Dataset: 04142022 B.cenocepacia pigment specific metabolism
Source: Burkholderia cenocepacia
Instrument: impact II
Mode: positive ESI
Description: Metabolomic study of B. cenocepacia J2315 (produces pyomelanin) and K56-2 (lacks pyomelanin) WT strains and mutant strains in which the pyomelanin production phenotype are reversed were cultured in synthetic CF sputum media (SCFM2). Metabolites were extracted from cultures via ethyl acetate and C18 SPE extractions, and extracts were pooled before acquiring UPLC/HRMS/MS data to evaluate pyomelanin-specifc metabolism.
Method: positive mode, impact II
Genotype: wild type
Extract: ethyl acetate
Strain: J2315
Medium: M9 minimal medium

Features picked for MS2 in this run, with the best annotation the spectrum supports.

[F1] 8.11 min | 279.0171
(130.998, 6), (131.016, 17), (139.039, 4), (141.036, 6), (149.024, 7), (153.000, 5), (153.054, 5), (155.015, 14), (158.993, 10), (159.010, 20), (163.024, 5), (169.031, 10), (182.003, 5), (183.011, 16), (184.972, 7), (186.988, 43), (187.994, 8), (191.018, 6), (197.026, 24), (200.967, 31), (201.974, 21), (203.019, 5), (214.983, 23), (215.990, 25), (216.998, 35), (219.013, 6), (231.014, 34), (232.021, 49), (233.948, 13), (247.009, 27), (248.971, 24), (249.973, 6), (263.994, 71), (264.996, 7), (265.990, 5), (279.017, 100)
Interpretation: Likely formula C10H14O3S3 ([M+H]+, ion C10H15O3S3+).
Peaks: 279.017: C10H15O3S3+ precursor; 263.994: C9H12O3S3+•; 248.971: C8H9O3S3+; 232.021: C9H12O3S2+•; 231.014: C9H11O3S2+; 219.013: C8H11O3S2+; 216.998: C8H9O3S2+; 215.990: C8H8O3S2+•; 214.983: C8H7O3S2+; 203.019: C8H11O2S2+; 201.974: C7H6O3S2+•; 200.967: C7H5O3S2+; 197.026: C9H9O3S+; 191.018: C7H11O2S2+; 187.994: C7H8O2S2+•; 186.988: C7H7O2S2+; 184.972: C7H5O2S2+; 183.011: C8H7O3S+; 169.031: C8H9O2S+; 163.024: C6H11OS2+; 159.010: C6H7O3S+; 158.993: C6H7OS2+; 155.015: C7H7O2S+; 153.054: C8H9O3+; 153.000: C7H5O2S+; 149.024: C8H5O3+; 141.036: C7H9OS+; 139.039: C7H7O3+; 131.016: C5H7O2S+; 130.998: C5H7S2+

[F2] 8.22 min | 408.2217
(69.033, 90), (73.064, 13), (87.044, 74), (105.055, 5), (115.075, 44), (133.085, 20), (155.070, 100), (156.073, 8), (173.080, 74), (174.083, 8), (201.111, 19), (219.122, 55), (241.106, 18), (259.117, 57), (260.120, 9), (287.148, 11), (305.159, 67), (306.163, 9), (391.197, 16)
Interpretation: Likely formula C18H30O9 ([M+NH4]+, ion C18H34NO9+).
Peaks: 391.197: C18H31O9+; 305.159: C14H25O7+; 287.148: C14H23O6+; 259.117: C12H19O6+; 219.122: C10H19O5+; 201.111: C10H17O4+; 173.080: C8H13O4+; 155.070: C8H11O3+; 133.085: C6H13O3+; 115.075: C6H11O2+; 105.055: C4H9O3+; 87.044: C4H7O2+; 73.064: C4H9O+; 69.033: C4H5O+
Possible structures for C18H30O9 [M+NH4]+ (probability): CCOC(=O)CC(C)OC(=O)CC(C)OC(=O)CC(C)OC(=O)CC(C)O (in silico) 0.21; something else 0.79

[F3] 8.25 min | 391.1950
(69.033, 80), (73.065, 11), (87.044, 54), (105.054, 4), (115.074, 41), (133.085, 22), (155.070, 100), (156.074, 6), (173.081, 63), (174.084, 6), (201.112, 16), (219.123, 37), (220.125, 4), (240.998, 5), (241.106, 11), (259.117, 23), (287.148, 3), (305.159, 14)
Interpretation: Ion formula C18H31O9+; adduct and structure open. This ion alone may not settle the call.
Peaks: 305.159: C14H25O7+; 259.117: C12H19O6+; 241.106: C12H17O5+; 219.123: C10H19O5+; 201.112: C10H17O4+; 173.081: C8H13O4+; 155.070: C8H11O3+; 133.085: C6H13O3+; 115.074: C6H11O2+; 87.044: C4H7O2+; 73.065: C4H9O+; 69.033: C4H5O+

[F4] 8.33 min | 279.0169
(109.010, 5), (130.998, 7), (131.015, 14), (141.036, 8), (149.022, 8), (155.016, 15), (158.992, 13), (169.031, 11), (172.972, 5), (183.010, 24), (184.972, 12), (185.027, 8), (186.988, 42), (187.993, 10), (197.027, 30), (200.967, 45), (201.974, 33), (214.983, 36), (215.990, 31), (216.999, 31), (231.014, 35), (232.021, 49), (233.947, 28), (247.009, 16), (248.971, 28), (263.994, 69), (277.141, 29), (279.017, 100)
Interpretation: Likely formula C10H14O3S3 ([M+H]+, ion C10H15O3S3+). Likely class: Phenols.
Peaks: 279.017: C10H15O3S3+ precursor; 263.994: C9H12O3S3+•; 248.971: C8H9O3S3+; 232.021: C9H12O3S2+•; 231.014: C9H11O3S2+; 216.999: C8H9O3S2+; 215.990: C8H8O3S2+•; 214.983: C8H7O3S2+; 201.974: C7H6O3S2+•; 200.967: C7H5O3S2+; 197.027: C9H9O3S+; 186.988: C7H7O2S2+; 185.027: C8H9O3S+; 184.972: C7H5O2S2+; 183.010: C8H7O3S+; 172.972: C6H5O2S2+; 169.031: C8H9O2S+; 158.992: C6H7OS2+; 155.016: C7H7O2S+; 149.022: C8H5O3+; 141.036: C7H9OS+; 131.015: C5H7O2S+; 130.998: C5H7S2+; 109.010: C6H5S+

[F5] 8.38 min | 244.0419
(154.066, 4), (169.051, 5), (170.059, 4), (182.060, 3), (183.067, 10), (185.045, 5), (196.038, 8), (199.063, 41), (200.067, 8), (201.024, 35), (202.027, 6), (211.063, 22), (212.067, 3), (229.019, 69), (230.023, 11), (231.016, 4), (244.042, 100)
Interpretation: Tentative composition C13H10NO2S+.
Peaks: 244.042: C13H10NO2S+ precursor; 229.019: C12H7NO2S+•; 211.063: C13H9NO2+•; 201.024: C11H7NOS+•; 199.063: C12H9NO2+•; 183.067: C12H9NO+•; 182.060: C12H8NO+; 170.059: C11H8NO+
Possible structures for C13H9NO2S [M+H]+ (probability): 2-(Methylthio)-3H-phenoxazin-3-one, CSc1cc2nc3ccccc3oc-2cc1=O 0.43; 7-methylsulfanylphenoxazin-3-one, CSc1ccc2nc3ccc(=O)cc-3oc2c1 0.03; something else 0.54
